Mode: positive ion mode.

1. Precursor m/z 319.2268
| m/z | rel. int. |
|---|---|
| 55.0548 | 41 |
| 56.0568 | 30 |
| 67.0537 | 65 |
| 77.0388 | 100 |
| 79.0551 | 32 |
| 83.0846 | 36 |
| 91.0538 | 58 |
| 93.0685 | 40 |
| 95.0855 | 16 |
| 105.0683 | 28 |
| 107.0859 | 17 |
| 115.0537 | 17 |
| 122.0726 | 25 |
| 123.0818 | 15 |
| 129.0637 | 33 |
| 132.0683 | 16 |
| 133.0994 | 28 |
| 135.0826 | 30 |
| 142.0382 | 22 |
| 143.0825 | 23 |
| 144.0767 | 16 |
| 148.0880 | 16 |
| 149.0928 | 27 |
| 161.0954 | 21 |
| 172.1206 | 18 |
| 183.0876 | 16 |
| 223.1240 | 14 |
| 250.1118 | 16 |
Composition C20H31O3+; not identified further. Confidence 1.00. It comes off at 5.7 min.
Fragment ions: 55.0548 = C4H7+; 67.0537 = C5H7+; 77.0388 = C6H5+; 79.0551 = C6H7+; 83.0846 = C6H11+; 91.0538 = C7H7+; 95.0855 = C7H11+; 107.0859 = C8H11+; 115.0537 = C9H7+; 122.0726 = C8H10O+•; 148.0880 = C10H12O+•; 161.0954 = C11H13O+ (loss of C9H18O2)

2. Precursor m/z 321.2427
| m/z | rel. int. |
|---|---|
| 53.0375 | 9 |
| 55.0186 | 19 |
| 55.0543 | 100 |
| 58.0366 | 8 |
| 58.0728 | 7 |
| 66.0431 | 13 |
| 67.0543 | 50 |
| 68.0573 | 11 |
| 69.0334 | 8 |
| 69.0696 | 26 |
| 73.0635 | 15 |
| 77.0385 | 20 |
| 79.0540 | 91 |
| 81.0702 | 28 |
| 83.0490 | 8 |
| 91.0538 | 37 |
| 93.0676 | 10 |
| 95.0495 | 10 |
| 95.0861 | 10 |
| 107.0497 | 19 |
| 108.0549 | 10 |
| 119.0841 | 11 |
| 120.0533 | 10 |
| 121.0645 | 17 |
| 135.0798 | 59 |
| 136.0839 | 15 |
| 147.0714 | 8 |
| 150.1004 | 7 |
Composition C20H33O3+; not identified further. Confidence 0.99. It comes off at 5.6 min.
Fragment ions: 55.0186 = C3H3O+; 55.0543 = C4H7+; 67.0543 = C5H7+; 69.0334 = C4H5O+; 69.0696 = C5H9+; 77.0385 = C6H5+; 79.0540 = C6H7+; 81.0702 = C6H9+; 83.0490 = C5H7O+; 91.0538 = C7H7+; 95.0495 = C6H7O+; 95.0861 = C7H11+; 107.0497 = C7H7O+; 121.0645 = C8H9O+; 135.0798 = C9H11O+ (loss of C11H22O2)

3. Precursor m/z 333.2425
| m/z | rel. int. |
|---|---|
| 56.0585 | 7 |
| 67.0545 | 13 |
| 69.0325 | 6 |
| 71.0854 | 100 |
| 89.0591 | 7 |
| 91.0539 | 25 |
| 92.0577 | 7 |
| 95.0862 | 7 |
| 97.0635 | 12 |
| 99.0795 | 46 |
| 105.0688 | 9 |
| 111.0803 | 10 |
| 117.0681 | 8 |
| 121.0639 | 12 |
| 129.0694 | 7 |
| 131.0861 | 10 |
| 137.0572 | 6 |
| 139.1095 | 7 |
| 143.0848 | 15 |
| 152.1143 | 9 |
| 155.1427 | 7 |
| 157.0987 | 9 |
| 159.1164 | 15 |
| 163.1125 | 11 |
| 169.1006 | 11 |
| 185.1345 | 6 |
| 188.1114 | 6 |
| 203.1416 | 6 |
Composition C21H33O3+; not identified further. Confidence 0.99. It comes off at 5.8 min.
Fragment ions: 67.0545 = C5H7+; 69.0325 = C4H5O+; 71.0854 = C5H11+; 91.0539 = C7H7+; 95.0862 = C7H11+; 99.0795 = C6H11O+; 105.0688 = C8H9+; 111.0803 = C7H11O+; 121.0639 = C8H9O+; 129.0694 = C10H9+; 131.0861 = C10H11+; 143.0848 = C11H11+ (loss of C10H22O3); 155.1427 = C10H19O+ (loss of C11H14O2); 159.1164 = C12H15+ (loss of C9H18O3); 163.1125 = C11H15O+ (loss of C10H18O2); 169.1006 = C13H13+ (loss of C8H20O3)

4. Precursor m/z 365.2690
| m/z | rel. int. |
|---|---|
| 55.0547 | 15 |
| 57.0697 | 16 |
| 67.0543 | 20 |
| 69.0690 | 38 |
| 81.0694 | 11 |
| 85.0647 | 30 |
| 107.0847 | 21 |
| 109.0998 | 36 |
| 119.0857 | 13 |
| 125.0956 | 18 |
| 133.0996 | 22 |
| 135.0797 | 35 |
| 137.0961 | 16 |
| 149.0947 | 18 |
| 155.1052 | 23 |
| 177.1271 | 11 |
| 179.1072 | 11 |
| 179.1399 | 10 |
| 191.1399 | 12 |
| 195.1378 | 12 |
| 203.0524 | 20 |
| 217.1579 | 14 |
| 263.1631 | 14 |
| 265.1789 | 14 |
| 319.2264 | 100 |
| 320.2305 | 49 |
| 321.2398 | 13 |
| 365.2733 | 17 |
Composition C22H37O4+; not identified further. Confidence 0.91. It comes off at 5.6 min.
Fragment ions: 55.0547 = C4H7+; 57.0697 = C4H9+; 67.0543 = C5H7+; 69.0690 = C5H9+; 81.0694 = C6H9+; 85.0647 = C5H9O+; 107.0847 = C8H11+; 119.0857 = C9H11+; 125.0956 = C8H13O+; 135.0797 = C9H11O+; 137.0961 = C9H13O+; 177.1271 = C12H17O+ (loss of C10H20O3); 179.1072 = C11H15O2+ (loss of C11H22O2); 195.1378 = C12H19O2+ (loss of C10H18O2); 217.1579 = C15H21O+ (loss of C7H16O3); 263.1631 = C16H23O3+ (loss of C6H14O); 265.1789 = C16H25O3+ (loss of C6H12O); 319.2264 = C20H31O3+ (loss of C2H6O)

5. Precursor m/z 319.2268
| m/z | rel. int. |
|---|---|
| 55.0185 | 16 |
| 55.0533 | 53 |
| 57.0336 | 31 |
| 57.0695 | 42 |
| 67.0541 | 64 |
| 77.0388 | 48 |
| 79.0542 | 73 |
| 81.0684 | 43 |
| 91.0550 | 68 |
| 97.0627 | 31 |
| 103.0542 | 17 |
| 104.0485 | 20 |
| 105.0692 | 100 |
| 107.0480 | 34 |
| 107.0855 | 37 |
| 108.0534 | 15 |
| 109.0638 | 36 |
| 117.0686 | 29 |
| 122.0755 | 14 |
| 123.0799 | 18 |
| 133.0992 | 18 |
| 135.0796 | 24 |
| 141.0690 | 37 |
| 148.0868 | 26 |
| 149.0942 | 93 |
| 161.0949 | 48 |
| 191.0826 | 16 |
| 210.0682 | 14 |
Composition C20H31O3+; not identified further. Confidence 1.00. It comes off at 5.7 min.
Fragment ions: 55.0185 = C3H3O+; 55.0533 = C4H7+; 57.0336 = C3H5O+; 57.0695 = C4H9+; 67.0541 = C5H7+; 77.0388 = C6H5+; 79.0542 = C6H7+; 91.0550 = C7H7+; 103.0542 = C8H7+; 105.0692 = C8H9+; 107.0855 = C8H11+; 109.0638 = C7H9O+; 123.0799 = C8H11O+ (loss of C12H20O2); 135.0796 = C9H11O+ (loss of C11H20O2); 141.0690 = C11H9+ (loss of C9H22O3)

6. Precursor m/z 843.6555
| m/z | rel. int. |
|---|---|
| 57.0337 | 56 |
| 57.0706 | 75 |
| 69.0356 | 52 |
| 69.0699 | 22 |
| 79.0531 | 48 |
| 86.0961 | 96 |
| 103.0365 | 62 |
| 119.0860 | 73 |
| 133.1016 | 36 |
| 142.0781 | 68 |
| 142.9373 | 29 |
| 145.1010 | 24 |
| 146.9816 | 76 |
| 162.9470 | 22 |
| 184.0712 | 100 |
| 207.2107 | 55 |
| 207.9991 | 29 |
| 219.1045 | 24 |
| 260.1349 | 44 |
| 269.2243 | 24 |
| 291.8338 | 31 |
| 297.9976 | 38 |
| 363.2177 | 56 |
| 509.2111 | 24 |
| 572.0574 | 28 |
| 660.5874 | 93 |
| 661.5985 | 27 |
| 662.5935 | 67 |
Composition C45H93N2NaO8P+; not identified further. Likely class: Glycerophospholipids. This ion alone may not settle the call. Confidence 0.96. It comes off at 5.6 min.
Fragment ions: 57.0337 = C3H5O+; 57.0706 = C4H9+; 69.0699 = C5H9+; 86.0961 = C5H12N+; 119.0860 = C9H11+; 133.1016 = C10H13+; 145.1010 = C11H13+; 146.9816 = C2H5NaO4P+; 207.2107 = C15H27+; 207.9991 = C3H8NNaO6P+

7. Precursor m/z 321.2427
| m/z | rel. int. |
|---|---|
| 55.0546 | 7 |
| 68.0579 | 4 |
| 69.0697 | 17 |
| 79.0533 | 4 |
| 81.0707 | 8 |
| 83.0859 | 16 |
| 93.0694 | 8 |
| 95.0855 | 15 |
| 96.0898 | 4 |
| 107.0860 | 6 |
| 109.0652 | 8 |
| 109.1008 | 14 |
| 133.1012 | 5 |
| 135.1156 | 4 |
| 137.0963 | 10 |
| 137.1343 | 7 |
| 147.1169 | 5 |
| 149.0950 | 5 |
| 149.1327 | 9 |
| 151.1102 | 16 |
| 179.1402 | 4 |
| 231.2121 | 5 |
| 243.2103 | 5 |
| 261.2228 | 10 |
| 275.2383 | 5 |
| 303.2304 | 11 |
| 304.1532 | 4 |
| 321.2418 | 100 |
Composition C20H33O3+; not identified further. Confidence 1.00. It comes off at 5.6 min.
Fragment ions: 55.0546 = C4H7+; 69.0697 = C5H9+; 79.0533 = C6H7+; 81.0707 = C6H9+; 83.0859 = C6H11+; 93.0694 = C7H9+; 95.0855 = C7H11+; 107.0860 = C8H11+; 109.0652 = C7H9O+; 109.1008 = C8H13+; 133.1012 = C10H13+ (loss of C10H20O3); 137.0963 = C9H13O+ (loss of C11H20O2); 147.1169 = C11H15+ (loss of C9H18O3); 149.1327 = C11H17+ (loss of C9H16O3); 243.2103 = C18H27+ (loss of C2H6O3); 275.2383 = C19H31O+ (loss of CH2O2); 303.2304 = C20H31O2+ (loss of H2O); 321.2418 = precursor

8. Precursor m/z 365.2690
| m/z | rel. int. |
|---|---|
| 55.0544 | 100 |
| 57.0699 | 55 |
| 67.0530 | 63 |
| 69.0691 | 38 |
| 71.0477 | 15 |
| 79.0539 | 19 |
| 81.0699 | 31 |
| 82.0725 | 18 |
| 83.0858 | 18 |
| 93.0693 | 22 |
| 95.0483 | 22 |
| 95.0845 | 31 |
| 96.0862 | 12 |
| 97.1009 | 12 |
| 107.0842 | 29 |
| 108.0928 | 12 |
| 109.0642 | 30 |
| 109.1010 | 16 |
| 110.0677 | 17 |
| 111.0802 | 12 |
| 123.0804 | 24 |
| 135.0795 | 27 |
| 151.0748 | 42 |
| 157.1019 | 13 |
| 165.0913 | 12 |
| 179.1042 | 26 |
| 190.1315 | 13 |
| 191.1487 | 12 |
Composition C22H37O4+; not identified further. Confidence 0.99. It comes off at 5.5 min.
Fragment ions: 55.0544 = C4H7+; 57.0699 = C4H9+; 69.0691 = C5H9+; 79.0539 = C6H7+; 81.0699 = C6H9+; 83.0858 = C6H11+; 93.0693 = C7H9+; 95.0483 = C6H7O+; 97.1009 = C7H13+; 109.0642 = C7H9O+; 109.1010 = C8H13+; 111.0802 = C7H11O+; 123.0804 = C8H11O+; 135.0795 = C9H11O+; 151.0748 = C9H11O2+; 157.1019 = C12H13+; 165.0913 = C10H13O2+

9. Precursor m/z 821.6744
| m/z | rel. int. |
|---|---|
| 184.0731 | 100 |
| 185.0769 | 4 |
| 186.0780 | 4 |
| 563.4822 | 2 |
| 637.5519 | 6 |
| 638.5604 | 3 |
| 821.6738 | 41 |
Composition C45H94N2O8P+; not identified further. Confidence 0.99. It comes off at 5.8 min.
Fragment ions: 184.0731 = C5H15NO4P+; 637.5519 = C36H78O6P+ (loss of C9H16N2O2); 821.6738 = precursor

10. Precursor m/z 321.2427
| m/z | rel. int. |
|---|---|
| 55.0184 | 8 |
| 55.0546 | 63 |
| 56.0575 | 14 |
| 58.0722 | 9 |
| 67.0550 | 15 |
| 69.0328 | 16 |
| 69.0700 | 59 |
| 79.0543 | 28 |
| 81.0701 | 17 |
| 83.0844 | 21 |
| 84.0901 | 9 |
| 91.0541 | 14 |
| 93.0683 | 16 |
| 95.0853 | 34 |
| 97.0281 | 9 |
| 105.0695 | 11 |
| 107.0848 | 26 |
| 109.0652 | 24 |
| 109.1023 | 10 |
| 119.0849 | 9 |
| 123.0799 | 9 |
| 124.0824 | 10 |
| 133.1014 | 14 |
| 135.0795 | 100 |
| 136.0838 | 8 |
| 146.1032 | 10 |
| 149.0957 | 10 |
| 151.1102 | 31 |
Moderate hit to 5-(1,2,4a,5-tetramethyl-7-oxo-3,4,8,8a-tetrahydro-2H-naphthalen-1-yl)-3-methylpentanoic acid, CC1=CC(=O)CC2C1(C)CCC(C)C2(C)CCC(C)CC(=O)O; C20H32O3 as [M+H]+. The formula is firmer than the structure. (Lipids and lipid-like molecules / Prenol lipids). It comes off at 5.6 min.
Fragment ions: 55.0546 = C4H7+; 67.0550 = C5H7+; 69.0328 = C4H5O+; 69.0700 = C5H9+; 79.0543 = C6H7+; 81.0701 = C6H9+; 91.0541 = C7H7+; 95.0853 = C7H11+; 105.0695 = C8H9+; 107.0848 = C8H11+; 109.0652 = C7H9O+; 119.0849 = C9H11+; 123.0799 = C8H11O+ (loss of C12H22O2); 133.1014 = C10H13+ (loss of C10H20O3); 135.0795 = C9H11O+ (loss of C11H22O2); 149.0957 = C10H13O+ (loss of C10H20O2)

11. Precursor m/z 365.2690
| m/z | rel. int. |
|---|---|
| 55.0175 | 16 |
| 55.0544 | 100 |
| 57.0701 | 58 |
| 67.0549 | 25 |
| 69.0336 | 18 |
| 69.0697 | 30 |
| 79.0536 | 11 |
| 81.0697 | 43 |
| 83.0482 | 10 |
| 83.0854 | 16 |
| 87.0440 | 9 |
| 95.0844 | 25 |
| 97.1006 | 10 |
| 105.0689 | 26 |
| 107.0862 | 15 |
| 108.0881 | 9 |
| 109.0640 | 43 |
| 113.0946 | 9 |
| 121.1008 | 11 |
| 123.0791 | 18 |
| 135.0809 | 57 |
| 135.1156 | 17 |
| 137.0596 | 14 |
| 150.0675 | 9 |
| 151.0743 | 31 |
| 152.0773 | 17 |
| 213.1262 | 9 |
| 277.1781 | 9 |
Ion C22H37O4+, likely [M+H]+ of C22H36O4; structure open. Confidence 0.92. It comes off at 5.6 min.
Fragment ions: 55.0175 = C3H3O+; 55.0544 = C4H7+; 57.0701 = C4H9+; 67.0549 = C5H7+; 69.0336 = C4H5O+; 69.0697 = C5H9+; 79.0536 = C6H7+; 81.0697 = C6H9+; 83.0482 = C5H7O+; 83.0854 = C6H11+; 87.0440 = C4H7O2+; 97.1006 = C7H13+; 105.0689 = C8H9+; 107.0862 = C8H11+; 109.0640 = C7H9O+; 121.1008 = C9H13+; 135.0809 = C9H11O+; 137.0596 = C8H9O2+; 151.0743 = C9H11O2+; 277.1781 = C17H25O3+ (loss of C5H12O)

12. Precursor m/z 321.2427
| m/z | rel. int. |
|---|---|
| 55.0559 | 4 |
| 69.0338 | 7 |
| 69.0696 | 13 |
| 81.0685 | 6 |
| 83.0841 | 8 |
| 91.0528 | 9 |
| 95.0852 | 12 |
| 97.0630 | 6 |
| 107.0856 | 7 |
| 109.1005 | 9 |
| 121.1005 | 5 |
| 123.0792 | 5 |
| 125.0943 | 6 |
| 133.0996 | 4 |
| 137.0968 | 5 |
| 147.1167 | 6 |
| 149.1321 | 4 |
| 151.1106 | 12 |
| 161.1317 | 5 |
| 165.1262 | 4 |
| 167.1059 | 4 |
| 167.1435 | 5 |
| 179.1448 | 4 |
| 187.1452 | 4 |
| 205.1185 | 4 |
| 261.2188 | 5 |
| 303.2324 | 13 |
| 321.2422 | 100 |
Composition C20H33O3+; not identified further. Confidence 1.00. It comes off at 5.6 min.
Fragment ions: 69.0338 = C4H5O+; 69.0696 = C5H9+; 95.0852 = C7H11+; 107.0856 = C8H11+; 109.1005 = C8H13+; 121.1005 = C9H13+; 137.0968 = C9H13O+ (loss of C11H20O2); 147.1167 = C11H15+ (loss of C9H18O3); 149.1321 = C11H17+ (loss of C9H16O3); 161.1317 = C12H17+ (loss of C8H16O3); 167.1059 = C10H15O2+ (loss of C10H18O); 167.1435 = C11H19O+ (loss of C9H14O2); 303.2324 = C20H31O2+ (loss of H2O); 321.2422 = precursor

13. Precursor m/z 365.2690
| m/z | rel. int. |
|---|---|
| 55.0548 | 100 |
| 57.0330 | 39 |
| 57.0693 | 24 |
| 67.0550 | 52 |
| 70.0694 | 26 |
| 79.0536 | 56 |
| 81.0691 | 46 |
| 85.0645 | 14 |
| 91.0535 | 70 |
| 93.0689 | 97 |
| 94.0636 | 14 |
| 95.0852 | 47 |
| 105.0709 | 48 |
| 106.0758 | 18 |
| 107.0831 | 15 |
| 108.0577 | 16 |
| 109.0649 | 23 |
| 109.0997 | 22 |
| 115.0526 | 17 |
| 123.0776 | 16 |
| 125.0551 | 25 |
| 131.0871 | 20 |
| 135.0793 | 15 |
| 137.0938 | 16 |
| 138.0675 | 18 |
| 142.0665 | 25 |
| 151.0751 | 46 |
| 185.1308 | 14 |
Composition C22H37O4+; not identified further. Confidence 1.00. It comes off at 5.7 min.
Fragment ions: 55.0548 = C4H7+; 57.0330 = C3H5O+; 57.0693 = C4H9+; 67.0550 = C5H7+; 79.0536 = C6H7+; 81.0691 = C6H9+; 85.0645 = C5H9O+; 91.0535 = C7H7+; 93.0689 = C7H9+; 95.0852 = C7H11+; 108.0577 = C7H8O+•; 109.0649 = C7H9O+; 138.0675 = C8H10O2+•; 151.0751 = C9H11O2+
Possible structures for C22H38O5 [M+H-H2O]+ (probability): 14% misoprostol, CCCCC(C)(O)CC=CC1C(O)CC(=O)C1CCCCCCC(=O)OC; 86% not listed

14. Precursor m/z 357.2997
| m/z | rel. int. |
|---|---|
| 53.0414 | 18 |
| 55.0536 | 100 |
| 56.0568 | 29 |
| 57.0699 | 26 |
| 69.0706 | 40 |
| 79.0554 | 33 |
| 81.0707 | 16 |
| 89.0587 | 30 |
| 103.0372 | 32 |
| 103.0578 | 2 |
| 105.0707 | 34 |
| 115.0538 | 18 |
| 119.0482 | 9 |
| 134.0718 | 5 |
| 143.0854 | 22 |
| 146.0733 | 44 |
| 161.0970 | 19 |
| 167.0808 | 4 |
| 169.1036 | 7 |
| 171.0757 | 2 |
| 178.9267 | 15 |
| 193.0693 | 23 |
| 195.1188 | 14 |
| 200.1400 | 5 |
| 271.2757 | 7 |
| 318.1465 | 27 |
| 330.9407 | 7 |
Composition C21H41O4+; not identified further. Confidence 0.94. It comes off at 5.8 min.
Fragment ions: 55.0536 = C4H7+; 57.0699 = C4H9+; 69.0706 = C5H9+; 81.0707 = C6H9+; 105.0707 = C8H9+; 115.0538 = C9H7+; 119.0482 = C8H7O+; 143.0854 = C11H11+; 161.0970 = C11H13O+ (loss of C10H28O3)

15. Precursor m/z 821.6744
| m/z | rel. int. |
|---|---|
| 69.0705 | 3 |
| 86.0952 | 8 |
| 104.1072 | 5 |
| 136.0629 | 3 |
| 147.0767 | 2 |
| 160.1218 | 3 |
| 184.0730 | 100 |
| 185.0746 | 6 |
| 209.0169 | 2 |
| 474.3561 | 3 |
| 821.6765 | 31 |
Composition C45H94N2O8P+; not identified further. Likely class: Glycerophospholipids. Confidence 0.98. It comes off at 5.5 min.
Fragment ions: 104.1072 = C5H14NO+; 184.0730 = C5H15NO4P+; 821.6765 = precursor

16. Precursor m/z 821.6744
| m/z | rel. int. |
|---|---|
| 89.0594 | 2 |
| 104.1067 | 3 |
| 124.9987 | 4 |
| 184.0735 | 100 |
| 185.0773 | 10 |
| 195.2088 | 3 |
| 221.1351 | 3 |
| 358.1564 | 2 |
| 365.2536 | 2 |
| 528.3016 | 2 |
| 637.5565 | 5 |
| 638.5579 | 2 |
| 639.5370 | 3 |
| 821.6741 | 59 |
Composition C45H94N2O8P+; not identified further. Likely class: Glycerophospholipids. Confidence 0.99. It comes off at 5.5 min.
Fragment ions: 184.0735 = C5H15NO4P+; 821.6741 = precursor

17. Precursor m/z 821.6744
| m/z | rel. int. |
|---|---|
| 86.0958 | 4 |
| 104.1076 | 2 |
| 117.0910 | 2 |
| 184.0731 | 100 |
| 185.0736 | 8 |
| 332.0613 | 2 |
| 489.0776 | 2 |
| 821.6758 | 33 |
Composition C45H94N2O8P+; not identified further. Likely class: Glycerophospholipids. Confidence 0.98. It comes off at 5.5 min.
Fragment ions: 86.0958 = C5H12N+; 184.0731 = C5H15NO4P+; 821.6758 = precursor

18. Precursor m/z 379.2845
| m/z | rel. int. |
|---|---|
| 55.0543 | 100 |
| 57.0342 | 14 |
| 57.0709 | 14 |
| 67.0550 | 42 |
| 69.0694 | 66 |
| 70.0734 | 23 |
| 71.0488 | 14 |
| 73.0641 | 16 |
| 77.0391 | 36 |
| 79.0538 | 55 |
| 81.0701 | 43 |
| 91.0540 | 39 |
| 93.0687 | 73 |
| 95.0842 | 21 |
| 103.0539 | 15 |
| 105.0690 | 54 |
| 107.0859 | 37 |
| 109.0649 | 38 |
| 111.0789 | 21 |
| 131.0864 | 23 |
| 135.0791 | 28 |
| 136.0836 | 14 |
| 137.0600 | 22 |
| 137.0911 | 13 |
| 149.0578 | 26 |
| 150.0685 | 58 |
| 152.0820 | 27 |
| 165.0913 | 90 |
Ion C23H39O4+, likely [M+H]+ of C23H38O4; structure open. Confidence 0.95. It comes off at 5.5 min.
Fragment ions: 55.0543 = C4H7+; 57.0342 = C3H5O+; 67.0550 = C5H7+; 69.0694 = C5H9+; 71.0488 = C4H7O+; 73.0641 = C4H9O+; 77.0391 = C6H5+; 79.0538 = C6H7+; 81.0701 = C6H9+; 91.0540 = C7H7+; 103.0539 = C8H7+; 105.0690 = C8H9+; 107.0859 = C8H11+; 109.0649 = C7H9O+; 131.0864 = C10H11+; 137.0600 = C8H9O2+; 165.0913 = C10H13O2+

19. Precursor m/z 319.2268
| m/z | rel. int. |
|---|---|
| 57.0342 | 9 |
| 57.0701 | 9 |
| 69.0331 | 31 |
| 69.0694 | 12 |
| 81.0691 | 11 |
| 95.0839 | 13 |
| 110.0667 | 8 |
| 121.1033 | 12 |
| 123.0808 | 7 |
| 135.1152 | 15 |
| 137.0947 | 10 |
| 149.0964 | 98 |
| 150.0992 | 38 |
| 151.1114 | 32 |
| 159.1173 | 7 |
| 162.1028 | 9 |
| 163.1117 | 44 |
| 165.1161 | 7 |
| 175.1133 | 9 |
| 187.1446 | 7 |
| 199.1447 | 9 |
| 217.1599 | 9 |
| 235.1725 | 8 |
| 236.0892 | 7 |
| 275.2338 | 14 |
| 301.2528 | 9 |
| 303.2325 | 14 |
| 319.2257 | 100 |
Composition C20H31O3+; not identified further. Confidence 1.00. It comes off at 5.6 min.
Fragment ions: 57.0342 = C3H5O+; 57.0701 = C4H9+; 69.0331 = C4H5O+; 69.0694 = C5H9+; 81.0691 = C6H9+; 123.0808 = C8H11O+ (loss of C12H20O2); 149.0964 = C10H13O+ (loss of C10H18O2); 151.1114 = C10H15O+ (loss of C10H16O2); 159.1173 = C12H15+ (loss of C8H16O3); 163.1117 = C11H15O+ (loss of C9H16O2); 319.2257 = precursor

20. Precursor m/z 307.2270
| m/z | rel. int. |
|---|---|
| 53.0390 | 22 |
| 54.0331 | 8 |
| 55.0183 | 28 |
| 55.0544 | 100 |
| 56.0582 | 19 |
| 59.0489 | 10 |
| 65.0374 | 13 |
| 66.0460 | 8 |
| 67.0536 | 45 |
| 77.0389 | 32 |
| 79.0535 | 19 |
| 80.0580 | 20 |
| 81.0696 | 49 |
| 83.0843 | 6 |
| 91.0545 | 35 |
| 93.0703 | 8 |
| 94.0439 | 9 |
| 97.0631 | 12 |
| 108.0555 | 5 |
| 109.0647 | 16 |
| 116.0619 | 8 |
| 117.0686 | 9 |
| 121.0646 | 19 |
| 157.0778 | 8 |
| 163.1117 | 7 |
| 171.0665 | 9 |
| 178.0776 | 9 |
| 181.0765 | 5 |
Ion C19H31O3+, likely [M+H]+ of C19H30O3; structure open. Confidence 0.89. It comes off at 5.8 min.
Fragment ions: 53.0390 = C4H5+; 55.0183 = C3H3O+; 55.0544 = C4H7+; 59.0489 = C3H7O+; 67.0536 = C5H7+; 77.0389 = C6H5+; 79.0535 = C6H7+; 81.0696 = C6H9+; 91.0545 = C7H7+; 93.0703 = C7H9+; 109.0647 = C7H9O+ (loss of C12H22O2); 121.0646 = C8H9O+ (loss of C11H22O2); 163.1117 = C11H15O+ (loss of C8H16O2)
Possible structures for C19H30O3 [M+H]+ (probability): 6% Oxandrolone, CC12COC(=O)CC1CCC1C2CCC2(C)C1CCC2(C)O; 6% 9-(3-methyl-5-pentylfuran-2-yl)non-8-enoic acid, CCCCCc1cc(C)c(C=CCCCCCCC(=O)O)o1; 88% not listed

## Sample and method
Organism or sample type: Tunicata
Acquired on: 6545 Q-TOF LC/MS
Preparation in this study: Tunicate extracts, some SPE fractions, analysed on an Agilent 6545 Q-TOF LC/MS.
Method: Agilent 6545 Q-TOF LC/MS
Material: tunicate
Title: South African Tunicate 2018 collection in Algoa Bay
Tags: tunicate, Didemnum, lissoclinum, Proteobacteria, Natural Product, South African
